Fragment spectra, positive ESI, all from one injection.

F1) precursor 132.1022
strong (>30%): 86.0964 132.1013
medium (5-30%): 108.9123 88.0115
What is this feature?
Ion C6H14NO2+, likely [M+H]+ of C6H13NO2; structure open. Likely class: Carboxylic acids and derivatives. Retention time: 251 s.
Fragment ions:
  m/z 86.0964 C5H12N+ (CH2O2 lost)
  m/z 132.1013 C6H14NO2+ (precursor)
Ranked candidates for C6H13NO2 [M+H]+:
  Isoleucine, CCC(C)C(N)C(=O)O, p=0.30
  Leucine, CC(C)CC(N)C(=O)O, p=0.04
  other, p=0.66

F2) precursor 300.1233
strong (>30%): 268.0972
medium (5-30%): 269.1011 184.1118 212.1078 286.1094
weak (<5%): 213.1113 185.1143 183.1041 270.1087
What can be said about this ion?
Ion C17H18NO4+, likely [M+H]+ of C17H17NO4; structure open. Likely class: Coumarins and derivatives. Retention time: 282 s.
Fragment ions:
  m/z 184.1118 C13H14N+
  m/z 212.1078 C14H14NO+ (C3H4O3 lost)
  m/z 268.0972 C16H14NO3+ (CH4O lost)
Ranked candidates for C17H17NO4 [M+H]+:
  COC(=O)c1cc2cc3c4c(c2oc1=O)CCCN4CCC3 (in silico), p=0.20
  other, p=0.80

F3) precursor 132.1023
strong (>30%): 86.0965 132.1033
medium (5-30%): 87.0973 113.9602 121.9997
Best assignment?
Ion C6H14NO2+, likely [M+H]+ of C6H13NO2; structure open. Likely class: Carboxylic acids and derivatives. Retention time: 322 s.
Fragment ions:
  m/z 86.0965 C5H12N+ (CH2O2 lost)
Ranked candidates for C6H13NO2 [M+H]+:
  Leucine, CC(C)CC(N)C(=O)O, p=0.31
  Isoleucine, CCC(C)C(N)C(=O)O, p=0.07
  other, p=0.62

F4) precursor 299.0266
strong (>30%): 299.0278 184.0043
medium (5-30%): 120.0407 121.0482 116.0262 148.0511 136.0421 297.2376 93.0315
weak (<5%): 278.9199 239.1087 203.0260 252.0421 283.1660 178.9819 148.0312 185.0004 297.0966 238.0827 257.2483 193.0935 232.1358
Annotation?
Ion C10H11N4O3S2+, likely [M+H]+ of C10H10N4O3S2; structure open. Retention time: 163 s.
Fragment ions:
  m/z 93.0315 C4H3N3+•
  m/z 148.0511 C7H6N3O+
  m/z 178.9819 C5H7O3S2+
  m/z 184.0043 C5H4N4O2S+•
  m/z 185.0004 C6H5N2O3S+
  m/z 203.0260 C10H7N2OS+ (H4N2O2S lost)
  m/z 252.0421 C10H10N3O3S+ (HNS lost)
  m/z 299.0278 C10H11N4O3S2+ (precursor)
Ranked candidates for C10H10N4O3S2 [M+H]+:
  Cc1nnc(NS(=O)(=O)c2ccc(NC=O)cc2)s1 (in silico), p=0.11
  4-[(5-methyl-1,3,4-thiadiazol-2-yl)sulfamoyl]benzamide, Cc1nnc(NS(=O)(=O)c2ccc(C(N)=O)cc2)s1, p=0.03
  other, p=0.86

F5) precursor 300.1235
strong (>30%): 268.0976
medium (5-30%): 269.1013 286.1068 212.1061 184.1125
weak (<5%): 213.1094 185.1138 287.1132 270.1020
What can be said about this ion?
Ion C17H18NO4+, likely [M+H]+ of C17H17NO4; structure open. Likely class: Coumarins and derivatives. Retention time: 282 s.
Fragment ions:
  m/z 184.1125 C13H14N+
  m/z 212.1061 C14H14NO+ (C3H4O3 lost)
  m/z 268.0976 C16H14NO3+ (CH4O lost)
  m/z 286.1068 C16H16NO4+ (CH2 lost)
Ranked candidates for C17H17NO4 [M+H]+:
  COC(=O)c1cc2cc3c4c(c2oc1=O)CCCN4CCC3 (in silico), p=0.20
  other, p=0.80

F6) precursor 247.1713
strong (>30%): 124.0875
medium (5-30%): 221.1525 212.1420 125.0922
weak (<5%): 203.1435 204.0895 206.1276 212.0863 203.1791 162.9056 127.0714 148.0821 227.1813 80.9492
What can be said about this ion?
Unknown. Retention time: 476 s.

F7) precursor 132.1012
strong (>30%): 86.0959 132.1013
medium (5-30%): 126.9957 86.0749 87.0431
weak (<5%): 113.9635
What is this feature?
Ion C6H14NO2+, likely [M+H]+ of C6H13NO2; structure open. Likely class: Carboxylic acids and derivatives. Retention time: 266 s.
Fragment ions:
  m/z 86.0959 C5H12N+ (CH2O2 lost)
  m/z 87.0431 C4H7O2+ (C2H7N lost)
  m/z 132.1013 C6H14NO2+ (precursor)
Ranked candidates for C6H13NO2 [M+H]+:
  Isoleucine, CCC(C)C(N)C(=O)O, p=0.11
  other, p=0.89

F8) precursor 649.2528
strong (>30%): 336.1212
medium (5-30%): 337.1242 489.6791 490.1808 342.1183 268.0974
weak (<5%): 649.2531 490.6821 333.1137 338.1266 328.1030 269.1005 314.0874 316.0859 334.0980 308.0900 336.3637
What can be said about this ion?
Composition C36H38N2NaO8+; not identified further. Retention time: 305 s.
Fragment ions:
  m/z 268.0974 C16H14NO3+
  m/z 342.1183 C15H20NO8+
  m/z 649.2531 C36H38N2NaO8+ (precursor)

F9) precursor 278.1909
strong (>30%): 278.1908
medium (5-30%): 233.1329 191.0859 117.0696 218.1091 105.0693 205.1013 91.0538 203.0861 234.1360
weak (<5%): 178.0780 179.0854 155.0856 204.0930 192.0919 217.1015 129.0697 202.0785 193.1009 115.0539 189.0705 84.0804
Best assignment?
Amitriptyline, C20H23N, [M+H]+, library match (level 2). SMILES CN(C)CCC=C1c2ccccc2CCc2ccccc21. Class: Benzenoids / Dibenzocycloheptenes. Retention time: 255 s.
Fragment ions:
  m/z 84.0804 C5H10N+
  m/z 91.0538 C7H7+ benzyl/tropylium
  m/z 105.0693 C8H9+
  m/z 115.0539 C9H7+
  m/z 117.0696 C9H9+
  m/z 129.0697 C10H9+
  m/z 155.0856 C12H11+
  m/z 178.0780 C14H10+•
  m/z 179.0854 C14H11+ (C6H13N lost)
  m/z 191.0859 C15H11+ (C5H13N lost)
  m/z 193.1009 C15H13+ (C5H11N lost)
  m/z 204.0930 C16H12+•
  m/z 205.1013 C16H13+ (piece *C=C1c2ccccc2CCc2ccccc21)
  m/z 218.1091 C17H14+•
  m/z 233.1329 C18H17+ (C2H7N lost)
  m/z 278.1908 C20H24N+ (precursor)

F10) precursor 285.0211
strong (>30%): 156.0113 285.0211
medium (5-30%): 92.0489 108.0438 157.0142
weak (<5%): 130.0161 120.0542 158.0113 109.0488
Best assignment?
C10H9ClN4O2S, seen as [M+H]+; assigned to Sulfachloropyridazine, Nc1ccc(S(=O)(=O)Nc2ccc(Cl)nn2)cc1. Likely class: Benzene and substituted derivatives. Retention time: 168 s.
Fragment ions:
  m/z 92.0489 C6H6N+ (piece *c1ccc(N)cc1)
  m/z 108.0438 C6H6NO+
  m/z 156.0113 C6H6NO2S+ (piece *S(=O)(=O)c1ccc(N)cc1)
  m/z 285.0211 C10H10ClN4O2S+ (precursor)
Ranked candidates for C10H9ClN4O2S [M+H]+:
  Sulfachloropyridazine, Nc1ccc(S(=O)(=O)Nc2ccc(Cl)nn2)cc1, p=0.91
  Sulfaclozine, Nc1ccc(S(=O)(=O)Nc2cncc(Cl)n2)cc1, p=0.04
  other, p=0.05

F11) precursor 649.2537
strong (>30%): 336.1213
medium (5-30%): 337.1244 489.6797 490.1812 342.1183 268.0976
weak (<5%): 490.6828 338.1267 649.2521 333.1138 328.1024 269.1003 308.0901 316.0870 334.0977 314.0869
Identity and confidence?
Composition C36H38N2NaO8+; not identified further. Retention time: 304 s.
Fragment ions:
  m/z 268.0976 C16H14NO3+
  m/z 342.1183 C15H20NO8+
  m/z 649.2521 C36H38N2NaO8+ (precursor)

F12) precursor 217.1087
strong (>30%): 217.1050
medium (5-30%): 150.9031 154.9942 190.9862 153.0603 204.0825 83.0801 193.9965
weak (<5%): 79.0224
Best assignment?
Unknown. Retention time: 300 s.

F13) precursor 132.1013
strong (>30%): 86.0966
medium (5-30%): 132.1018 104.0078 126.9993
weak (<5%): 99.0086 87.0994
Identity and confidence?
Ion C6H14NO2+, likely [M+H]+ of C6H13NO2; structure open. Likely class: Carboxylic acids and derivatives. Retention time: 162 s.
Fragment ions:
  m/z 86.0966 C5H12N+ (CH2O2 lost)
  m/z 132.1018 C6H14NO2+ (precursor)
Ranked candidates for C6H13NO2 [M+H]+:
  Leucine, CC(C)CC(N)C(=O)O, p=0.30
  other, p=0.70

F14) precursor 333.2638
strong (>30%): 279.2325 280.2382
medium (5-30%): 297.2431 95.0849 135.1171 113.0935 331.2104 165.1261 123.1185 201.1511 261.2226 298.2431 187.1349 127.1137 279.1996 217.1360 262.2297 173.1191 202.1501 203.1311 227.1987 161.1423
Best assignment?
Ion C18H37O5+, likely [M+H]+ of C18H36O5; structure open. Likely class: Fatty Acyls. Retention time: 292 s.
Fragment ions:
  m/z 95.0849 C7H11+
  m/z 135.1171 C10H15+
  m/z 165.1261 C11H17O+
  m/z 227.1987 C14H27O2+
  m/z 279.2325 C18H31O2+ (3 H2O lost)
  m/z 297.2431 C18H33O3+ (2 H2O lost)
Ranked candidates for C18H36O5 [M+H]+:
  10,11,12-trihydroxyoctadecanoic acid, CCCCCCC(O)C(O)C(O)CCCCCCCCC(=O)O, p=0.09
  9,11,12-trihydroxyoctadecanoic acid, CCCCCCC(O)C(O)CC(O)CCCCCCCC(=O)O, p=0.04
  9,10,12-trihydroxyoctadecanoic acid, CCCCCCC(O)CC(O)C(O)CCCCCCCC(=O)O, p=0.04
  Isophloionolic acid, O=C(O)CCCCCCCC(O)C(O)CCCCCCCCO, p=0.03
  other, p=0.80

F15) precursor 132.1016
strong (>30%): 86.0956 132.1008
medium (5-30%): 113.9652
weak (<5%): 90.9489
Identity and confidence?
Ion C6H14NO2+, likely [M+H]+ of C6H13NO2; structure open. Likely class: Carboxylic acids and derivatives. Retention time: 496 s.
Fragment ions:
  m/z 86.0956 C5H12N+ (CH2O2 lost)
  m/z 132.1008 C6H14NO2+ (precursor)
Ranked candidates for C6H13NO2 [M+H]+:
  Isoleucine, CCC(C)C(N)C(=O)O, p=0.30
  Leucine, CC(C)CC(N)C(=O)O, p=0.04
  other, p=0.66

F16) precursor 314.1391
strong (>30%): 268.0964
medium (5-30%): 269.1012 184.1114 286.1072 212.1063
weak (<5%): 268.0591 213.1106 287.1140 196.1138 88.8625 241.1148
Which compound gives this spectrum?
Composition C18H20NO4+; not identified further. Likely class: Coumarins and derivatives. Retention time: 303 s.
Fragment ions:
  m/z 184.1114 C13H14N+
  m/z 212.1063 C14H14NO+
  m/z 268.0964 C16H14NO3+ (C2H6O lost)
  m/z 286.1072 C16H16NO4+ (C2H4 lost)

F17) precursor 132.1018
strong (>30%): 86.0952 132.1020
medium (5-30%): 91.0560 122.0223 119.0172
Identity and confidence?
Ion C6H14NO2+, likely [M+H]+ of C6H13NO2; structure open. Likely class: Carboxylic acids and derivatives. Retention time: 196 s.
Fragment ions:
  m/z 86.0952 C5H12N+ (CH2O2 lost)
  m/z 132.1020 C6H14NO2+ (precursor)
Ranked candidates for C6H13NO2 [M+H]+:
  Leucine, CC(C)CC(N)C(=O)O, p=0.36
  Isoleucine, CCC(C)C(N)C(=O)O, p=0.03
  other, p=0.61

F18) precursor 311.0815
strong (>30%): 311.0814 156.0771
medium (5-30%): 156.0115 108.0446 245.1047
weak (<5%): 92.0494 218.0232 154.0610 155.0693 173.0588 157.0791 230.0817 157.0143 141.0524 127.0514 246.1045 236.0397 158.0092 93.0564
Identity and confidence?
C12H14N4O4S, seen as [M+H]+. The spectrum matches Sulfadimethoxine, COc1cc(NS(=O)(=O)c2ccc(N)cc2)nc(OC)n1 (MSI level 2). The isomer Sulfadoxine (COc1ncnc(NS(=O)(=O)c2ccc(N)cc2)c1OC) fits about as well. Compound class: Benzene and substituted derivatives. Retention time: 212 s.
Fragment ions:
  m/z 92.0494 C6H6N+
  m/z 108.0446 C6H6NO+
  m/z 154.0610 C6H8N3O2+
  m/z 155.0693 C8H11O3+
  m/z 156.0115 C6H6NO2S+
  m/z 156.0771 C6H10N3O2+
  m/z 218.0232 C6H8N3O4S+ (C6H7N lost)
  m/z 311.0814 C12H15N4O4S+ (precursor)

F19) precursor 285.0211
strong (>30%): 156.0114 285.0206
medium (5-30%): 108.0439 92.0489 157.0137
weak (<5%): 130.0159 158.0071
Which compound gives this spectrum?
C10H9ClN4O2S, seen as [M+H]+; assigned to Sulfachloropyridazine, Nc1ccc(S(=O)(=O)Nc2ccc(Cl)nn2)cc1. Likely class: Benzene and substituted derivatives. Retention time: 169 s.
Fragment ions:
  m/z 92.0489 C6H6N+ (piece *c1ccc(N)cc1)
  m/z 108.0439 C6H6NO+
  m/z 156.0114 C6H6NO2S+ (piece *S(=O)(=O)c1ccc(N)cc1)
  m/z 285.0206 C10H10ClN4O2S+ (precursor)
Ranked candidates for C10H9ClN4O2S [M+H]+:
  Sulfachloropyridazine, Nc1ccc(S(=O)(=O)Nc2ccc(Cl)nn2)cc1, p=0.91
  Sulfaclozine, Nc1ccc(S(=O)(=O)Nc2cncc(Cl)n2)cc1, p=0.04
  other, p=0.05

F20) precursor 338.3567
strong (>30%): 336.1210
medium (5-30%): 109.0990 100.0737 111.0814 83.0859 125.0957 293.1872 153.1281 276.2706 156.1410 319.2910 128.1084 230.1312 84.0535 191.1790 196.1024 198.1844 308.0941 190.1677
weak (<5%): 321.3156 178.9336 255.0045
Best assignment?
Unassigned. Retention time: 324 s.

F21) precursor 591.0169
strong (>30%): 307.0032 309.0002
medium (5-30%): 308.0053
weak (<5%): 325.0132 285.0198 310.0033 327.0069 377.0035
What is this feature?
Composition C20H18Cl2N8NaO4S2+; not identified further. Likely class: Benzene and substituted derivatives. Retention time: 171 s.

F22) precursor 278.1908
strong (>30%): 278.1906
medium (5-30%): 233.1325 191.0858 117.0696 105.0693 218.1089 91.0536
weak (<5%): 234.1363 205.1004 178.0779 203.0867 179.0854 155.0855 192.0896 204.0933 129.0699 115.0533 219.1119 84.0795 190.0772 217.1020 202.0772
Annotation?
Composition C20H24N+; not identified further. Likely class: Dibenzocycloheptenes. Retention time: 253 s.
Fragment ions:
  m/z 91.0536 C7H7+
  m/z 105.0693 C8H9+
  m/z 115.0533 C9H7+
  m/z 117.0696 C9H9+
  m/z 129.0699 C10H9+
  m/z 155.0855 C12H11+
  m/z 178.0779 C14H10+•
  m/z 179.0854 C14H11+ (C6H13N lost)
  m/z 191.0858 C15H11+ (C5H13N lost)
  m/z 204.0933 C16H12+•
  m/z 205.1004 C16H13+ (C4H11N lost)
  m/z 218.1089 C17H14+•
  m/z 233.1325 C18H17+ (C2H7N lost)
  m/z 278.1906 C20H24N+ (precursor)

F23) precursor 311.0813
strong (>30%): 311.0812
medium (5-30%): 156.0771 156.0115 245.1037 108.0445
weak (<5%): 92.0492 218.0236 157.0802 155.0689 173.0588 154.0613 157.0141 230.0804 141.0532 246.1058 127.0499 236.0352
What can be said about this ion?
[M+H]+, C12H14N4O4S, COc1cc(NS(=O)(=O)c2ccc(N)cc2)nc(OC)n1, Sulfadimethoxine [level 2] Could also be Sulfadoxine (COc1ncnc(NS(=O)(=O)c2ccc(N)cc2)c1OC). Class: Benzene and substituted derivatives. Retention time: 212 s.
Fragment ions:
  m/z 92.0492 C6H6N+
  m/z 108.0445 C6H6NO+
  m/z 127.0499 C5H7N2O2+
  m/z 154.0613 C6H8N3O2+
  m/z 156.0115 C6H6NO2S+
  m/z 156.0771 C6H10N3O2+
  m/z 218.0236 C6H8N3O4S+ (C6H7N lost)
  m/z 245.1037 C12H13N4O2+ (H2O2S lost)
  m/z 311.0812 C12H15N4O4S+ (precursor)

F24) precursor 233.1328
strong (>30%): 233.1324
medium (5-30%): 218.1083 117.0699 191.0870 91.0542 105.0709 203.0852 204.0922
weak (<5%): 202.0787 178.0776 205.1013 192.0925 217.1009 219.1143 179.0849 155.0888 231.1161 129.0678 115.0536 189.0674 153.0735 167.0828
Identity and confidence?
Composition C18H17+; not identified further. Retention time: 256 s.
Fragment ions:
  m/z 91.0542 C7H7+
  m/z 115.0536 C9H7+
  m/z 117.0699 C9H9+
  m/z 178.0776 C14H10+•
  m/z 179.0849 C14H11+ (C4H6 lost)
  m/z 203.0852 C16H11+ (C2H6 lost)
  m/z 204.0922 C16H12+•
  m/z 205.1013 C16H13+ (C2H4 lost)
  m/z 217.1009 C17H13+ (CH4 lost)
  m/z 218.1083 C17H14+•
  m/z 233.1324 C18H17+ (precursor)

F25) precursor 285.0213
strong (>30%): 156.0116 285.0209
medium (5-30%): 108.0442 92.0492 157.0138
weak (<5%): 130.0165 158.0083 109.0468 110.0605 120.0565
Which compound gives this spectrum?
[M+H]+, C10H9ClN4O2S, Clc1ccc(NS(=O)(=O)c2ccc(N)cc2)nn1, Sulfachloropyridazine [level 2] Alternative with the same formula: Sulfaclozine (Nc1ccc(S(=O)(=O)Nc2cncc(Cl)n2)cc1). Class: Benzenoids > Benzene and substituted derivatives. Retention time: 170 s.
Fragment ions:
  m/z 92.0492 C6H6N+
  m/z 108.0442 C6H6NO+
  m/z 110.0605 C6H8NO+
  m/z 130.0165 C4H5ClN3+
  m/z 156.0116 C6H6NO2S+
  m/z 285.0209 C10H10ClN4O2S+ (precursor)

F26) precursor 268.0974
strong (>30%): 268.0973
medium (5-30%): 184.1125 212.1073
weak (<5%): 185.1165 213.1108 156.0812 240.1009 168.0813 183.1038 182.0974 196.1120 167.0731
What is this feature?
Composition C16H14NO3+; not identified further. Likely class: Coumarins and derivatives. May be an in-source fragment. Retention time: 305 s.
Fragment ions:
  m/z 156.0812 C11H10N+
  m/z 184.1125 C13H14N+ (C3O3 lost)
  m/z 212.1073 C14H14NO+ (C2O2 lost)
  m/z 268.0973 C16H14NO3+ (precursor)

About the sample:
Organism listed for the study: Homo sapiens
Acquired on: maXis
Study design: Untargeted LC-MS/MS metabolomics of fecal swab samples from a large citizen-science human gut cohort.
Dataset: AmericanGut3K dataset
Repository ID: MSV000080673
